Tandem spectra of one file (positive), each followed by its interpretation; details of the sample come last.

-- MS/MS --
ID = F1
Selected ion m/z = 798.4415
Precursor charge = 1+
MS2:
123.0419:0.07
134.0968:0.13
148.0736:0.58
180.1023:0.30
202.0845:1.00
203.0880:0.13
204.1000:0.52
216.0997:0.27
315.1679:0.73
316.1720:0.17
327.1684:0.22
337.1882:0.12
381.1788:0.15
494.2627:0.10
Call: No confident match or formula. RT 266 s.

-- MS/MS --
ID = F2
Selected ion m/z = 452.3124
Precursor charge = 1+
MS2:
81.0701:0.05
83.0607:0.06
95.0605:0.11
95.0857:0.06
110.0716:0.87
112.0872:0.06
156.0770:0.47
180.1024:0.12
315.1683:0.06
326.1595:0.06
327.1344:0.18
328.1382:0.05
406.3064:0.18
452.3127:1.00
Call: C24H42N3O5+; most likely C24H41N3O5 as [M+H]+. No structure assigned. Likely class: Carboxylic acids and derivatives. RT 214 s.
Structure candidates for C24H41N3O5 [M+H]+, most likely first: O=C(O)CCCCCCCCCCCCCCCCC(=O)NC(Cc1cnc[nH]1)C(=O)O (in silico): 12%; O=C(CCCCCCCC1OC1CCCCCCCCO)NC(Cc1cnc[nH]1)C(=O)O (in silico): 4%; not listed: 84%
Assigned peaks: 452.3127 precursor; 406.3064 C23H40N3O3+ loss of CH2O2; 180.1024 C10H14NO2+; 156.0770 C6H10N3O2+; 112.0872 C5H10N3+; 110.0716 C5H8N3+; 95.0857 C7H11+; 95.0605 C5H7N2+; 83.0607 C4H7N2+; 81.0701 C6H9+

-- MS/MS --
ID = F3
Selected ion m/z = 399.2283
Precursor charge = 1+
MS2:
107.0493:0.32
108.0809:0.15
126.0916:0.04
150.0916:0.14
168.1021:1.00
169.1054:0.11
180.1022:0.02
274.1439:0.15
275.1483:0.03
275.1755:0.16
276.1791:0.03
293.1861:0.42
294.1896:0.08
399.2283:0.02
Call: C23H31N2O4+; most likely C23H30N2O4 as [M+H]+. No structure assigned. RT 228 s.
Assigned peaks: 399.2283 precursor; 293.1861 C16H25N2O3+ loss of C7H6O; 275.1755 C16H23N2O2+ loss of C7H8O2; 274.1439 C16H20NO3+ loss of C7H11NO; 168.1021 C9H14NO2+; 150.0916 C9H12NO+; 108.0809 C7H10N+; 107.0493 C7H7O+

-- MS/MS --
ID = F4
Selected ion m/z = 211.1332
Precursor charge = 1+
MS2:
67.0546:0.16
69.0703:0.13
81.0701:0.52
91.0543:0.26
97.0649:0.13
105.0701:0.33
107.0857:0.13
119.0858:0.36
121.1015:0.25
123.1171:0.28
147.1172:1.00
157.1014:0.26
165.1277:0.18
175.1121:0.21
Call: Ion formula C12H19O3+; adduct and structure open. RT 218 s.
Assigned peaks: 175.1121 C12H15O+ loss of 2 H2O; 165.1277 C11H17O+ loss of CH2O2; 157.1014 C12H13+ loss of 3 H2O; 147.1172 C11H15+ loss of CH2O2 + H2O; 123.1171 C9H15+ loss of C3H4O3; 121.1015 C9H13+ loss of C3H6O3; 119.0858 C9H11+ loss of C3H8O3; 107.0857 C8H11+ loss of C4H8O3; 105.0701 C8H9+ loss of C4H10O3; 97.0649 C6H9O+ loss of C6H10O2; 91.0543 C7H7+ loss of C5H12O3; 81.0701 C6H9+ loss of C6H10O3; 69.0703 C5H9+ loss of C7H10O3; 67.0546 C5H7+ loss of C7H12O3

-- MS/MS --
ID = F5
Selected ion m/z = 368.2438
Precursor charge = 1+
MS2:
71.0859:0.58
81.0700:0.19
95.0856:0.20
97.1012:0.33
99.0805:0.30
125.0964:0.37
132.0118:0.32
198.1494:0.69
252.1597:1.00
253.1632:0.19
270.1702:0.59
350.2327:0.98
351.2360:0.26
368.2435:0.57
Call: Tentative composition C20H34NO5+. RT 253 s.
Assigned peaks: 368.2435 precursor; 350.2327 C20H32NO4+ loss of H2O; 270.1702 C14H24NO4+ loss of C6H10O; 252.1597 C14H22NO3+ loss of C6H12O2; 198.1494 C11H20NO2+ loss of C9H14O3; 125.0964 C8H13O+; 99.0805 C6H11O+; 97.1012 C7H13+; 95.0856 C7H11+; 81.0700 C6H9+; 71.0859 C5H11+

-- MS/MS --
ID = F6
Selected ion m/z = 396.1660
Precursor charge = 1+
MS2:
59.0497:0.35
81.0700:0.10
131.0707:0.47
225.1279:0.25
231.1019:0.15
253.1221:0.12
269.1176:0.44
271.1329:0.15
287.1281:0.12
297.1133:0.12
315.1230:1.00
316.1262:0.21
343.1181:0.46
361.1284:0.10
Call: C19H26NO8+; most likely C19H22O8 as [M+NH4]+. No structure assigned. RT 209 s.
Assigned peaks: 361.1284 C19H21O7+ loss of H2O + NH3; 343.1181 C19H19O6+ loss of 2 H2O + NH3; 315.1230 C18H19O5+ loss of CH7NO3; 297.1133 C18H17O4+ loss of CH9NO4; 287.1281 C17H19O4+ loss of C2H7NO4; 271.1329 C17H19O3+ loss of C2H7NO5; 269.1176 C17H17O3+ loss of C2H9NO5; 253.1221 C17H17O2+ loss of C2H9NO6; 231.1019 C14H15O3+ loss of C5H11NO5; 225.1279 C16H17O+ loss of C3H9NO7; 131.0707 C6H11O3+; 81.0700 C6H9+; 59.0497 C3H7O+

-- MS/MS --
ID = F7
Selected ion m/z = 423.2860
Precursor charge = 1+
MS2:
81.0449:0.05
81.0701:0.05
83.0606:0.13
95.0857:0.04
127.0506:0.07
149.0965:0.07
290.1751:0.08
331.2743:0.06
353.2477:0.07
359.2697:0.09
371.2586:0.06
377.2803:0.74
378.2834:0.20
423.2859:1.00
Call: C23H39N2O5+; most likely C23H38N2O5 as [M+H]+. No structure assigned. RT 265 s.
Assigned peaks: 423.2859 precursor; 377.2803 C22H37N2O3+ loss of CH2O2; 359.2697 C22H35N2O2+ loss of CH2O2 + H2O; 331.2743 C21H35N2O+ loss of C2H4O4; 290.1751 C17H24NO3+ loss of C6H15NO2; 149.0965 C10H13O+; 127.0506 C5H7N2O2+; 95.0857 C7H11+; 83.0606 C4H7N2+; 81.0701 C6H9+; 81.0449 C4H5N2+

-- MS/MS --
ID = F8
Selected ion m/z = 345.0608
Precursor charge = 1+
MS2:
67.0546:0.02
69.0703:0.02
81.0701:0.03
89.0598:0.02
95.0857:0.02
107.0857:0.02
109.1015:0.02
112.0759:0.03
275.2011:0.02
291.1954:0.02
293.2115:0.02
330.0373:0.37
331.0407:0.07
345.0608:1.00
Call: C17H13O8+; most likely C17H12O8 as [M+H]+. No structure assigned. RT 243 s.
Assigned peaks: 345.0608 precursor; 330.0373 C16H10O8+•; 67.0546 C5H7+

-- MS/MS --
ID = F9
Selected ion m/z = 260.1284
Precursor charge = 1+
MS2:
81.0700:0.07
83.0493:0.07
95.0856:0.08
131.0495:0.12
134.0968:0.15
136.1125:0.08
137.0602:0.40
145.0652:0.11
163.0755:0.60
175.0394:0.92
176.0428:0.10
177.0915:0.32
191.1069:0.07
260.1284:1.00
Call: Ion formula C15H18NO3+; adduct and structure open. RT 254 s.
Assigned peaks: 260.1284 precursor; 191.1069 C12H15O2+ loss of C3H3NO; 177.0915 C11H13O2+ loss of C4H5NO; 175.0394 C10H7O3+ loss of C5H11N; 163.0755 C10H11O2+ loss of C5H7NO; 145.0652 C10H9O+ loss of C5H9NO2; 137.0602 C8H9O2+ loss of C7H9NO; 136.1125 C9H14N+ loss of C6H4O3; 134.0968 C9H12N+ loss of C6H6O3; 131.0495 C9H7O+ loss of C6H11NO2; 95.0856 C7H11+ loss of C8H7NO3; 83.0493 C5H7O+ loss of C10H11NO2; 81.0700 C6H9+ loss of C9H9NO3

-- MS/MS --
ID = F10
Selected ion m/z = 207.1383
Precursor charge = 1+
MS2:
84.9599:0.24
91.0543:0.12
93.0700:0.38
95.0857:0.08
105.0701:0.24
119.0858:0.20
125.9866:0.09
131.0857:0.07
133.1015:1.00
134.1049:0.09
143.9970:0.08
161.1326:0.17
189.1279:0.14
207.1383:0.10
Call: Ion formula C13H19O2+; adduct and structure open. RT 257 s.
Assigned peaks: 207.1383 precursor; 189.1279 C13H17O+ loss of H2O; 161.1326 C12H17+ loss of CH2O2; 133.1015 C10H13+ loss of C3H6O2; 131.0857 C10H11+ loss of C3H8O2; 119.0858 C9H11+ loss of C4H8O2; 105.0701 C8H9+ loss of C5H10O2; 95.0857 C7H11+ loss of C6H8O2; 93.0700 C7H9+ loss of C6H10O2; 91.0543 C7H7+ loss of C6H12O2

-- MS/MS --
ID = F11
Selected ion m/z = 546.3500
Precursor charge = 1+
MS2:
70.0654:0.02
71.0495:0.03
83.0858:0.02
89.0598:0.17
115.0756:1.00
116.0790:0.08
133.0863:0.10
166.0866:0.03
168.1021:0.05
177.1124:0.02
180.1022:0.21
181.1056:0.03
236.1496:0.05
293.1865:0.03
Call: Ion formula C24H52NO12+; adduct and structure open. RT 205 s.
Assigned peaks: 236.1496 C10H22NO5+; 180.1022 C10H14NO2+; 168.1021 C9H14NO2+; 133.0863 C6H13O3+; 115.0756 C6H11O2+; 89.0598 C4H9O2+

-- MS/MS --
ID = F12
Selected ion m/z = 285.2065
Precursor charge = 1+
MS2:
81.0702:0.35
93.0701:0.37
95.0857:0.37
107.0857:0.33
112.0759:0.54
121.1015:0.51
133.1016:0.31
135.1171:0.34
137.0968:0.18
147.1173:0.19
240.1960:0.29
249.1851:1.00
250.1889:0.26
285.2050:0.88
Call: Ion formula C16H29O4+; adduct and structure open. RT 237 s.
Assigned peaks: 285.2050 precursor; 249.1851 C16H25O2+ loss of 2 H2O; 147.1173 C11H15+ loss of C5H14O4; 137.0968 C9H13O+ loss of C7H16O3; 135.1171 C10H15+ loss of C6H14O4; 133.1016 C10H13+ loss of C6H16O4; 121.1015 C9H13+ loss of C7H16O4; 107.0857 C8H11+ loss of C8H18O4; 95.0857 C7H11+ loss of C9H18O4; 93.0701 C7H9+ loss of C9H20O4; 81.0702 C6H9+

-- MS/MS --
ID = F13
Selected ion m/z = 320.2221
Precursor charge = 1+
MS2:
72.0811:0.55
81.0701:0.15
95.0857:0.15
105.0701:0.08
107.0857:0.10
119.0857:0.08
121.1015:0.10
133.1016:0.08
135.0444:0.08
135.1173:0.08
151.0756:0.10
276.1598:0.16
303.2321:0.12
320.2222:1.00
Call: Ion formula C19H30NO3+; adduct and structure open. RT 266 s.
Assigned peaks: 320.2222 precursor; 276.1598 C16H22NO3+ loss of C3H8; 151.0756 C9H11O2+ loss of C10H19NO; 135.1173 C10H15+ loss of C9H15NO3; 135.0444 C8H7O2+ loss of C11H23NO; 133.1016 C10H13+ loss of C9H17NO3; 121.1015 C9H13+ loss of C10H17NO3; 119.0857 C9H11+; 107.0857 C8H11+; 105.0701 C8H9+; 95.0857 C7H11+; 81.0701 C6H9+; 72.0811 C4H10N+

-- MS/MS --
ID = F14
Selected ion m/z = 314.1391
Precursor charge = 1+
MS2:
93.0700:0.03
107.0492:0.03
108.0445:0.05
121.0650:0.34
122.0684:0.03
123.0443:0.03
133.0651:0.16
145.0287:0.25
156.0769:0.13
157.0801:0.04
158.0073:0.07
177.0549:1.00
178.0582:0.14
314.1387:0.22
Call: Formula C18H19NO4, ion [M+H]+. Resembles feruloyltyramine (COc1cc(C=CC(=O)NCCc2ccc(O)cc2)ccc1O) but not peak for peak; possibly an isomer. Class: Benzenoids > Phenols. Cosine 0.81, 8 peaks. RT 202 s.
Assigned peaks: 314.1387 precursor; 177.0549 C10H9O3+ loss of C8H11NO; 145.0287 C9H5O2+ loss of C9H15NO2; 121.0650 C8H9O+ loss of C10H11NO3; 93.0700 C7H9+

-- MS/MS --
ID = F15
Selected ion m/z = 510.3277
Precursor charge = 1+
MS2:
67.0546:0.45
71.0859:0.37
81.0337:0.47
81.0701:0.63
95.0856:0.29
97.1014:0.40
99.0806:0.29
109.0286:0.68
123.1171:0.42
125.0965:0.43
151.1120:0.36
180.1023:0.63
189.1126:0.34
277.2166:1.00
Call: Ion formula C24H48NO10+; adduct and structure open. RT 208 s.
Assigned peaks: 277.2166 C18H29O2+; 189.1126 C9H17O4+; 180.1023 C10H14NO2+; 151.1120 C10H15O+; 125.0965 C8H13O+; 123.1171 C9H15+; 109.0286 C6H5O2+; 99.0806 C6H11O+; 97.1014 C7H13+; 95.0856 C7H11+; 81.0701 C6H9+; 81.0337 C5H5O+; 71.0859 C5H11+; 67.0546 C5H7+

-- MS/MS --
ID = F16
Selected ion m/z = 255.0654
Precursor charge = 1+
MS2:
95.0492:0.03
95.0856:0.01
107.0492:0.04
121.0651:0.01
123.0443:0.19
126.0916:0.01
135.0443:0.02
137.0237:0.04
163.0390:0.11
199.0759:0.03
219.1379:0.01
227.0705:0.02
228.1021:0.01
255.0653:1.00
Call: C15H11O4+; most likely C15H10O4 as [M+H]+. No structure assigned. RT 202 s.
Structure candidates for C15H10O4 [M+H]+, most likely first: Hispidol, O=C1C(=Cc2ccc(O)cc2)Oc2cc(O)ccc21: 21%; Daidzein, O=c1c(-c2ccc(O)cc2)coc2cc(O)ccc12: 6%; not listed: 73%
Assigned peaks: 255.0653 precursor; 227.0705 C14H11O3+ loss of CO; 199.0759 C13H11O2+ loss of C2O2; 163.0390 C9H7O3+ loss of C6H4O; 137.0237 C7H5O3+ loss of C8H6O; 135.0443 C8H7O2+ loss of C7H4O2; 123.0443 C7H7O2+ loss of C8H4O2; 107.0492 C7H7O+ loss of C8H4O3

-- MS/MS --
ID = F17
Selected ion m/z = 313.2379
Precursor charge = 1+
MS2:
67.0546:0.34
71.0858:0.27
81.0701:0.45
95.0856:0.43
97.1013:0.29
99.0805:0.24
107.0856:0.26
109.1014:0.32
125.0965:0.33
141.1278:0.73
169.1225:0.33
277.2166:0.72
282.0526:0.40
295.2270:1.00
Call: Ion formula C18H33O4+; adduct and structure open. RT 249 s.
Structure candidates for C18H32O4 [M+H]+, most likely first: CCCCCC(=O)CCCC(=O)CCCCCCCC(=O)O (in silico): 8%; not listed: 92%
Assigned peaks: 295.2270 C18H31O3+ loss of H2O; 277.2166 C18H29O2+ loss of 2 H2O; 169.1225 C10H17O2+ loss of C8H16O2; 141.1278 C9H17O+ loss of C9H16O3; 125.0965 C8H13O+ loss of C10H20O3; 109.1014 C8H13+; 107.0856 C8H11+; 99.0805 C6H11O+; 97.1013 C7H13+; 95.0856 C7H11+; 81.0701 C6H9+; 71.0858 C5H11+; 67.0546 C5H7+

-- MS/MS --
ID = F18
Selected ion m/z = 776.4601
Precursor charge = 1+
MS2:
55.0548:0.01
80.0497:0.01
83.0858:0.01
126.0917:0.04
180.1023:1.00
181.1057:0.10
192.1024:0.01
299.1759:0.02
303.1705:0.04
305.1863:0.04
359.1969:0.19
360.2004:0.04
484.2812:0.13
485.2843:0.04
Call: Unknown. RT 265 s.

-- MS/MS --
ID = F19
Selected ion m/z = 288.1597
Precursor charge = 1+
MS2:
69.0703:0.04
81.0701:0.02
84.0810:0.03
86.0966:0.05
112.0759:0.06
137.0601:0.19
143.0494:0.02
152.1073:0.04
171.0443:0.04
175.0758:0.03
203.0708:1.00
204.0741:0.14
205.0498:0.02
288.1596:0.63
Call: Ion formula C17H22NO3+; adduct and structure open. Likely class: Phenols. RT 241 s.
Assigned peaks: 288.1596 precursor; 203.0708 C12H11O3+ loss of C5H11N; 137.0601 C8H9O2+ loss of C9H13NO; 112.0759 C6H10NO+ loss of C11H12O2; 86.0966 C5H12N+

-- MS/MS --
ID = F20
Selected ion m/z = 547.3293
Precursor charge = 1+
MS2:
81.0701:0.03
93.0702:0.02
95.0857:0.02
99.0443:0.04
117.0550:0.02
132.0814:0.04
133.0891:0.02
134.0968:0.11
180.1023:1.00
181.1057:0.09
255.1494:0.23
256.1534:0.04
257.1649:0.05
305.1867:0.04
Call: Not annotated. RT 265 s.

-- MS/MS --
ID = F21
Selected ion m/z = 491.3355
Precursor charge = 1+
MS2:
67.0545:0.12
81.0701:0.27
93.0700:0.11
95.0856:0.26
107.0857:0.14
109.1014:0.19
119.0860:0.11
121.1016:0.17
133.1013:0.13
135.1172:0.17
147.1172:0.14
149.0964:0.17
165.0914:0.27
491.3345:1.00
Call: Unassigned. RT 264 s.

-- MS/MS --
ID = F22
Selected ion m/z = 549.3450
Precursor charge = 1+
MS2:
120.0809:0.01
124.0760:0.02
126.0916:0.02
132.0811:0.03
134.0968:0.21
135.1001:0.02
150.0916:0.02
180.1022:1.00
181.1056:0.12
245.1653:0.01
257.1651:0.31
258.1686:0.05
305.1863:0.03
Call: Unknown. RT 262 s.

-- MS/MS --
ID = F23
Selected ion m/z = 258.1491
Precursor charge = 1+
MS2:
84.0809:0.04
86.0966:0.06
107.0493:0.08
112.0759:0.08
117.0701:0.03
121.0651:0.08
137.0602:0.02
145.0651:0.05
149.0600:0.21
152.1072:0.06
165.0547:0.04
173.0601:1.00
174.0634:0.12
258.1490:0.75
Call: Ion formula C16H20NO2+; adduct and structure open. Likely class: Piperidines. RT 238 s.
Assigned peaks: 258.1490 precursor; 173.0601 C11H9O2+ loss of C5H11N; 152.1072 C9H14NO+ loss of C7H6O; 149.0600 C9H9O2+ loss of C7H11N; 145.0651 C10H9O+ loss of C6H11NO; 121.0651 C8H9O+ loss of C8H11NO; 112.0759 C6H10NO+ loss of C10H10O; 107.0493 C7H7O+ loss of C9H13NO; 86.0966 C5H12N+ loss of C11H8O2; 84.0809 C5H10N+ loss of C11H10O2

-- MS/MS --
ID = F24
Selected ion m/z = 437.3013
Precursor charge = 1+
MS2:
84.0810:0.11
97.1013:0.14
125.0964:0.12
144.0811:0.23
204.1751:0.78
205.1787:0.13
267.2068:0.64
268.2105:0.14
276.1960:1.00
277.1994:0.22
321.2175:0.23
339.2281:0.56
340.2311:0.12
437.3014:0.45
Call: Tentative composition C24H41N2O5+. RT 257 s.
Assigned peaks: 437.3014 precursor; 339.2281 C18H31N2O4+ loss of C6H10O; 321.2175 C18H29N2O3+ loss of C6H12O2; 276.1960 C17H26NO2+ loss of C7H15NO3; 267.2068 C15H27N2O2+ loss of C9H14O3; 204.1751 C14H22N+; 144.0811 C10H10N+; 125.0964 C8H13O+; 97.1013 C7H13+; 84.0810 C5H10N+

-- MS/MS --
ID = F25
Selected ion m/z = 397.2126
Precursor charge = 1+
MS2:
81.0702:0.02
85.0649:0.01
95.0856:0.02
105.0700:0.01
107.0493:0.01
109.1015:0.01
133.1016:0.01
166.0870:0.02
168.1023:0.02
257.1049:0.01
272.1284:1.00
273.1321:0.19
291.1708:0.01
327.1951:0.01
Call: Tentative composition C23H29N2O4+. Another ion of the same compound would help confirm this. RT 223 s.
Assigned peaks: 272.1284 C16H18NO3+ loss of C7H11NO

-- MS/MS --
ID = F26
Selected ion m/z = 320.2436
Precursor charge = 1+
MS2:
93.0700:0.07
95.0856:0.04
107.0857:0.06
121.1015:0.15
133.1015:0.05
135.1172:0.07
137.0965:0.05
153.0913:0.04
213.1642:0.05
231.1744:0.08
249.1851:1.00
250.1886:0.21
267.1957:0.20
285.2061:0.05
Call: C16H34NO5+; most likely C16H30O5 as [M+NH4]+. No structure assigned. RT 236 s.
Assigned peaks: 285.2061 C16H29O4+ loss of H2O + NH3; 267.1957 C16H27O3+ loss of 2 H2O + NH3; 249.1851 C16H25O2+ loss of H9NO3; 231.1744 C16H23O+ loss of H11NO4; 153.0913 C9H13O2+ loss of C7H21NO3; 137.0965 C9H13O+ loss of C7H21NO4; 135.1172 C10H15+ loss of C6H19NO5; 133.1015 C10H13+ loss of C6H21NO5; 121.1015 C9H13+ loss of C7H21NO5; 107.0857 C8H11+; 95.0856 C7H11+; 93.0700 C7H9+

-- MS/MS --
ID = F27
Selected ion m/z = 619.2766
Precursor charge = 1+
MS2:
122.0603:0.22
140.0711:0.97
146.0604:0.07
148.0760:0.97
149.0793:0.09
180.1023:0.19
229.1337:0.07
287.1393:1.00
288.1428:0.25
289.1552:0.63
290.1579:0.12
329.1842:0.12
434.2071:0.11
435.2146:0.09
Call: C33H39N4O8+; most likely C33H38N4O8 as [M+H]+. No structure assigned. Likely class: Tetrapyrroles and derivatives. RT 217 s.
Structure candidates for C33H38N4O8 [M+H]+, most likely first: C=CC1=C(C)C(Cc2[nH]c(C3c4[nH]c(CC5NC(=O)C(C)=C5CCO)c(C)c4C(=O)C3C(=O)O)c(CCC(=O)O)c2C)NC1=O (in silico): 19%; not listed: 81%
Assigned peaks: 435.2146 C22H31N2O7+ loss of C11H8N2O; 434.2071 C25H28N3O4+ loss of C8H11NO4; 329.1842 C16H27NO6+•; 289.1552 C16H21N2O3+; 287.1393 C16H19N2O3+; 229.1337 C14H17N2O+; 180.1023 C10H14NO2+; 148.0760 C9H10NO+; 146.0604 C9H8NO+; 140.0711 C7H10NO2+; 122.0603 C7H8NO+

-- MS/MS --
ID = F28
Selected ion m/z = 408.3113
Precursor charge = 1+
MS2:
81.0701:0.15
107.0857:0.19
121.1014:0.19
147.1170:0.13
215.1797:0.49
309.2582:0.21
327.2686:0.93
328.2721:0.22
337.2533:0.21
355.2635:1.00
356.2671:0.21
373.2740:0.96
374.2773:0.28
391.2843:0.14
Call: Ion formula C24H42NO4+; adduct and structure open. Likely class: Steroids and steroid derivatives. RT 266 s.
Assigned peaks: 391.2843 C24H39O4+ loss of NH3; 373.2740 C24H37O3+ loss of H2O + NH3; 355.2635 C24H35O2+ loss of 2 H2O + NH3; 337.2533 C24H33O+ loss of H9NO3; 327.2686 C23H35O+ loss of CH7NO3; 309.2582 C23H33+ loss of CH9NO4; 215.1797 C16H23+ loss of C8H19NO4; 147.1170 C11H15+; 121.1014 C9H13+; 107.0857 C8H11+; 81.0701 C6H9+

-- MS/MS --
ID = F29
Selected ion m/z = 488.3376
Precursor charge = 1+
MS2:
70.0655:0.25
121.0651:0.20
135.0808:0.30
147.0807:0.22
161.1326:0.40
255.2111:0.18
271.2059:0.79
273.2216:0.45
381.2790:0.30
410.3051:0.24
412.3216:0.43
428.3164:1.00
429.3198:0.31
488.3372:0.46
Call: Ion formula C29H46NO5+; adduct and structure open. Likely class: Steroids and steroid derivatives. RT 237 s.
Assigned peaks: 488.3372 precursor; 428.3164 C27H42NO3+ loss of C2H4O2; 412.3216 C27H42NO2+ loss of C2H4O3; 410.3051 C27H40NO2+ loss of C2H6O3; 381.2790 C26H37O2+ loss of C3H9NO3; 273.2216 C19H29O+; 271.2059 C19H27O+; 255.2111 C19H27+; 161.1326 C12H17+; 147.0807 C10H11O+; 135.0808 C9H11O+; 121.0651 C8H9O+; 70.0655 C4H8N+

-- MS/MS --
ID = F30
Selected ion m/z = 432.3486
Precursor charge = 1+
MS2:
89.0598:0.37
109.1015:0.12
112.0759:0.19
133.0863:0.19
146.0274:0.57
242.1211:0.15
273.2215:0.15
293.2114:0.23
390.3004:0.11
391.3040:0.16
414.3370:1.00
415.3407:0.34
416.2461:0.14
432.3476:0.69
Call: C27H46NO3+; most likely C27H45NO3 as [M+H]+. No structure assigned. Likely class: Steroids and steroid derivatives. RT 224 s.
Assigned peaks: 432.3476 precursor; 414.3370 C27H44NO2+ loss of H2O; 390.3004 C24H40NO3+ loss of C3H6; 293.2114 C18H29O3+ loss of C9H17N; 273.2215 C19H29O+ loss of C8H17NO2; 112.0759 C6H10NO+; 109.1015 C8H13+

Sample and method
Organism or sample type: Homo sapiens
Mass spectrometer: Q Exactive
Study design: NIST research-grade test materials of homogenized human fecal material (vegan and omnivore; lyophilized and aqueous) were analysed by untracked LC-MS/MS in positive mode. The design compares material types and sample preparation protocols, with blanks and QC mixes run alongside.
Treatment: vegan diet
Material: feces
Extract: methanol-water (1:1)
Material form: lyophilized
Method: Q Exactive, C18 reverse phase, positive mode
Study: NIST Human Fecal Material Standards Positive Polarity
